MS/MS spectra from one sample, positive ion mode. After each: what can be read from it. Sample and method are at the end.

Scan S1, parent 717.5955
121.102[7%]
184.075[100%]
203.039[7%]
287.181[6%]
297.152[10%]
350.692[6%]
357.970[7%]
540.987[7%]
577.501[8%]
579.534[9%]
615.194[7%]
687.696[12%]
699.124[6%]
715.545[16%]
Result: SM 35:1;O2, C40H81N2O6P, [M+H]+; sphingomyelin by its class-specific fragments. Only the total of carbons and double bonds is known. Elutes at 7.4 min.
Annotated peaks: 577.501 = C33H70O5P+ | 121.102 = C9H13+

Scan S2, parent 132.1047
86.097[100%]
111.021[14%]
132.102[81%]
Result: Likely formula C6H13NO2 ([M+H]+, ion C6H14NO2+). Class: Carboxylic acids and derivatives. Elutes at 9.4 min.
Ranked candidates for C6H13NO2 [M+H]+: Leucine, CC(C)CC(N)C(=O)O: 28% | Isoleucine, CCC(C)C(N)C(=O)O: 9% | other: 63%
Annotated peaks: 132.102 = C6H14NO2+ precursor | 86.097 = C5H12N+

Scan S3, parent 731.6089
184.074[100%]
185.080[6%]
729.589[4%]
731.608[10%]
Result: Lipid: SM 36:1;O2 (C41H83N2O6P, [M+H]+). Elutes at 8.5 min.

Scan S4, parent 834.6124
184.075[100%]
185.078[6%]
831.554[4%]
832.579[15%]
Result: [M+H]+ of PC 40:6, C48H84NO8P. Elutes at 8.7 min.

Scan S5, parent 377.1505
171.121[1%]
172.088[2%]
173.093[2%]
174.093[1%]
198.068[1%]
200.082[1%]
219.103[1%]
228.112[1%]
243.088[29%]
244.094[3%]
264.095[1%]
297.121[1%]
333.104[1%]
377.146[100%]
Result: Riboflavin, Cc1cc2nc3c(=O)[nH]c(=O)nc-3n(CC(O)C(O)C(O)CO)c2cc1C; C17H20N4O6, [M+H]+. No standard was run. Elutes at 2.4 min.
Ranked candidates for C17H20N4O6 [M+H]+: Riboflavin, Cc1cc2nc3c(=O)[nH]c(=O)nc-3n(CC(O)C(O)C(O)CO)c2cc1C: 90% | other: 10%
Annotated peaks: 377.146 = C17H21N4O6+ precursor | 173.093 = C7H13N2O3+ | 172.088 = C10H10N3+

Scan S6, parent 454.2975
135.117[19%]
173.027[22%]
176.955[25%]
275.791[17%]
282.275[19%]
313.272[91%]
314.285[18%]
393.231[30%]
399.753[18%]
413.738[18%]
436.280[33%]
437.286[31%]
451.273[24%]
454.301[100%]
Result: [M+H]+ of LPE 16:0, C21H44NO7P (rule-based lipid annotation). Elutes at 5.8 min.
Annotated peaks: 436.280 = C21H43NO6P+ | 313.272 = C19H37O3+ | 135.117 = C10H15+

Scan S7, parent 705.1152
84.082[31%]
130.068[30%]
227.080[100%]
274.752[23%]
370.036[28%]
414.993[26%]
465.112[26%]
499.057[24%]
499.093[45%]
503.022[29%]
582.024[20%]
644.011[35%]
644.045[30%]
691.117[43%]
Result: Precursor ion composition C28H32BrF2N2O12+; no structure assigned. Elutes at 1.1 min.
Annotated peaks: 582.024 = C23H21BrNO12+ | 130.068 = C6H9FNO+ | 84.082 = C5H10N+

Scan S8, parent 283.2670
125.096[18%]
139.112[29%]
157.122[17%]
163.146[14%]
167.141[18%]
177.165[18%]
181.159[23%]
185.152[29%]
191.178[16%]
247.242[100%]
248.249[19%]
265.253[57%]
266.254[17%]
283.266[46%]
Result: The ion is C18H35O2+. Elutes at 7.5 min.
Annotated peaks: 283.266 = C18H35O2+ precursor | 265.253 = C18H33O+ | 247.242 = C18H31+ | 181.159 = C12H21O+ | 157.122 = C9H17O2+ | 139.112 = C9H15O+ | 125.096 = C8H13O+

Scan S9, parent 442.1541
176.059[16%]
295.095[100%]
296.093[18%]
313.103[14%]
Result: folic acid, Nc1nc(=O)c2nc(CNc3ccc(C(=O)NC(CCC(=O)O)C(=O)O)cc3)cnc2[nH]1; C19H19N7O6, [M+H]+. No standard was run. Elutes at 2.1 min.
Ranked candidates for C19H19N7O6 [M+H]+: folic acid, Nc1nc(=O)c2nc(CNc3ccc(C(=O)NC(CCC(=O)O)C(=O)O)cc3)cnc2[nH]1: 97% | other: 3%

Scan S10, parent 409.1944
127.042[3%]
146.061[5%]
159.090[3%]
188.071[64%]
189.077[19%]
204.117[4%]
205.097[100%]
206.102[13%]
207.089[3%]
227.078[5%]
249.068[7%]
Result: The ion is C22H25N4O4+. Class: Indoles and derivatives. Elutes at 0.9 min.
Ranked candidates for C11H12N2O2 [2M+H]+: Tryptophan, NC(Cc1c[nH]c2ccccc12)C(=O)O: 30% | other: 70%
Annotated peaks: 249.068 = C15H9N2O2+ | 227.078 = C8H11N4O4+ | 205.097 = C11H13N2O2+ | 188.071 = C11H10NO2+ | 146.061 = C9H8NO+

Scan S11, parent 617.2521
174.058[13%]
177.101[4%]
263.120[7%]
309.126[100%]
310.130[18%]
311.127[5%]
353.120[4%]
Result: The ion is C30H41N4O6S2+. Class: Carboxylic acids and derivatives. Elutes at 2.9 min.
Annotated peaks: 174.058 = C7H12NO2S+

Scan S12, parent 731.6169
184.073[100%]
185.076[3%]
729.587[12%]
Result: The ion is C41H84N2O6P+. Elutes at 7.7 min.
Annotated peaks: 184.073 = C5H15NO4P+

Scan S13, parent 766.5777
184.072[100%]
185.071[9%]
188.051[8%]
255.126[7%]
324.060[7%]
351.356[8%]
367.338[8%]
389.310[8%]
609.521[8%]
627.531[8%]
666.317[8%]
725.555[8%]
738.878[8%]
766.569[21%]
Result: Lipid: PC O-36:5 (C44H80NO7P, [M+H]+). Elutes at 7.9 min.
Annotated peaks: 725.555 = C42H78O7P+ | 367.338 = C27H43+

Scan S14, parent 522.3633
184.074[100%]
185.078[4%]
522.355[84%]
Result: The ion is C26H53NO7P+. Class: Glycerophospholipids. Elutes at 6.1 min.
Annotated peaks: 522.355 = C26H53NO7P+ precursor | 184.074 = C5H15NO4P+

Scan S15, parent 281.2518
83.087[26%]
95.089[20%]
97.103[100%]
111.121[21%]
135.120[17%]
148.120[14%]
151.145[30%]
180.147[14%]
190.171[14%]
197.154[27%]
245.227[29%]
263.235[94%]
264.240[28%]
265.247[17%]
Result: The ion is C18H33O2+. Elutes at 7.1 min.
Annotated peaks: 263.235 = C18H31O+ | 245.227 = C18H29+ | 197.154 = C12H21O2+ | 97.103 = C7H13+ | 83.087 = C6H11+

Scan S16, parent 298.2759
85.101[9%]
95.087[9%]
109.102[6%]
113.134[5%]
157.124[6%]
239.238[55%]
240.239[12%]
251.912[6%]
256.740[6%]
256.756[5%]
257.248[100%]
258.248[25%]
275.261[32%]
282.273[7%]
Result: The ion is C18H36NO2+. Elutes at 7.4 min.
Annotated peaks: 257.248 = C16H33O2+ | 239.238 = C16H31O+ | 157.124 = C9H17O2+ | 113.134 = C8H17+ | 109.102 = C8H13+ | 95.087 = C7H11+ | 85.101 = C6H13+

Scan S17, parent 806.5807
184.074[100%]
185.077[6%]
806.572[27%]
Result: Likely formula C46H80NO8P ([M+H]+, ion C46H81NO8P+). Class: Glycerophospholipids. Elutes at 8.0 min.
Annotated peaks: 806.572 = C46H81NO8P+ precursor | 184.074 = C5H15NO4P+

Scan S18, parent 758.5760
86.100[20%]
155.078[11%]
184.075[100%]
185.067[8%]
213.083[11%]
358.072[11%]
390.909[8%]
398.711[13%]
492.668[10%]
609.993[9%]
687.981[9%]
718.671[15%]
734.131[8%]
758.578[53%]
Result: Fragments are those of a phosphatidylcholine. Mass fits PC 34:2, C42H80NO8P, as [M+H]+. Elutes at 6.5 min.

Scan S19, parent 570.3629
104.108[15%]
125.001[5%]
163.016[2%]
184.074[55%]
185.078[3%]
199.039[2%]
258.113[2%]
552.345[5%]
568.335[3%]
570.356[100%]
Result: Likely formula C30H52NO7P ([M+H]+, ion C30H53NO7P+). Class: Glycerophospholipids. Elutes at 5.9 min.
Annotated peaks: 570.356 = C30H53NO7P+ precursor | 552.345 = C30H51NO6P+ | 184.074 = C5H15NO4P+ | 125.001 = C2H6O4P+ | 104.108 = C5H14NO+

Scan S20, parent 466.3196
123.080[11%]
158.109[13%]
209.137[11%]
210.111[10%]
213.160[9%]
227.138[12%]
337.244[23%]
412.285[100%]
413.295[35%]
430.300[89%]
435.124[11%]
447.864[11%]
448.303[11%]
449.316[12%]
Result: The ion is C26H44NO6+. Elutes at 4.3 min.
Annotated peaks: 448.303 = C26H42NO5+ | 430.300 = C26H40NO4+ | 412.285 = C26H38NO3+ | 123.080 = C8H11O+

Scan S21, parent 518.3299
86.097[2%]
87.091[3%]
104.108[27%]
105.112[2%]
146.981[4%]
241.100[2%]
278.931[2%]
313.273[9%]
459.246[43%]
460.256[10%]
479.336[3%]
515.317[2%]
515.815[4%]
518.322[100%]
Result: [M+Na]+ of LPC 16:0, C24H50NO7P. Elutes at 6.0 min.
Annotated peaks: 518.322 = C24H50NNaO7P+ precursor | 459.246 = C21H41NaO7P+ | 313.273 = C19H37O3+ | 104.108 = C5H14NO+ | 86.097 = C5H12N+

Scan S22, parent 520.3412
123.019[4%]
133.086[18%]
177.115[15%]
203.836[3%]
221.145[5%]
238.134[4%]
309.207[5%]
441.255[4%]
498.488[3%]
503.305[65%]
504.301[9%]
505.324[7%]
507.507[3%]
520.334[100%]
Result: The ion is C22H50NO12+. Elutes at 2.8 min.
Annotated peaks: 520.334 = C22H50NO12+ precursor | 504.301 = C21H46NO12+ | 503.305 = C22H47O12+ | 133.086 = C6H13O3+

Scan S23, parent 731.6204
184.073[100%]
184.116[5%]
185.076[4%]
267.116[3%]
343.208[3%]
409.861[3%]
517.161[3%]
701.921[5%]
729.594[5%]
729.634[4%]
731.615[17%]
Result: The ion is C41H84N2O6P+. Elutes at 6.7 min.
Annotated peaks: 731.615 = C41H84N2O6P+ precursor | 184.073 = C5H15NO4P+

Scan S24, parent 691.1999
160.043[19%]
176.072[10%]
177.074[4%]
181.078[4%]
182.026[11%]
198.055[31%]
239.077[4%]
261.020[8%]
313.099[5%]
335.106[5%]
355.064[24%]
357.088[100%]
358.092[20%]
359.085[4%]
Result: The ion is C32H36N4NaO8S2+. Elutes at 3.7 min.
Ranked candidates for C16H18N2O4S [2M+Na]+: Penicillin G, CC1(C)SC2C(NC(=O)Cc3ccccc3)C(=O)N2C1C(=O)O: 30% | other: 70%
Annotated peaks: 176.072 = C10H10NO2+ | 160.043 = C6H10NO2S+

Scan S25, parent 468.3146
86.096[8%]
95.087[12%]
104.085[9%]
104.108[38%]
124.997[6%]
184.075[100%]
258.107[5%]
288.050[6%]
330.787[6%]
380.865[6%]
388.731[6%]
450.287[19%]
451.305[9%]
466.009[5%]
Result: The ion is C22H47NO7P+. Class: Glycerophospholipids. Elutes at 5.4 min.
Annotated peaks: 104.108 = C5H14NO+ | 95.087 = C7H11+ | 86.096 = C5H12N+

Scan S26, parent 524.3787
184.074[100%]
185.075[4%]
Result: The ion is C26H55NO7P+. Class: Glycerophospholipids. Elutes at 6.6 min.
Annotated peaks: 184.074 = C5H15NO4P+

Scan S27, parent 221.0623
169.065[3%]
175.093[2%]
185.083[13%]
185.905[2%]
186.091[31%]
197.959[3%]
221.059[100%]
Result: Likely formula C10H9ClN4 ([M+H]+, ion C10H10ClN4+). Elutes at 1.2 min.
Ranked candidates for C10H9ClN4 [M+H]+: Nc1ccc(Nc2nccc(Cl)n2)cc1 (in silico): 7% | 4-N-(5-chloropyrimidin-2-yl)benzene-1,4-diamine, Nc1ccc(Nc2ncc(Cl)cn2)cc1: 4% | other: 89%
Annotated peaks: 221.059 = C10H10ClN4+ precursor | 185.083 = C10H9N4+

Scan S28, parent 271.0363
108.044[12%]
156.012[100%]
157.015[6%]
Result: sulfamethizole, Cc1nnc(NS(=O)(=O)c2ccc(N)cc2)s1; C9H10N4O2S2, [M+H]+. No standard was run. Elutes at 2.4 min.
Ranked candidates for C9H10N4O2S2 [M+H]+: sulfamethizole, Cc1nnc(NS(=O)(=O)c2ccc(N)cc2)s1: 94% | other: 6%
Annotated peaks: 156.012 = C6H6NO2S+ | 108.044 = C6H6NO+

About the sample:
Source: Homo sapiens
Instrument: maXis
Study design: Cultures of human cells and their media were analysed by LC-MS on a maXis instrument.
Preparation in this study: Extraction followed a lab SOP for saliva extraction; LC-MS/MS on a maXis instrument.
Sample: method: maXis; material: cell culture
Dataset: Human cell cultures
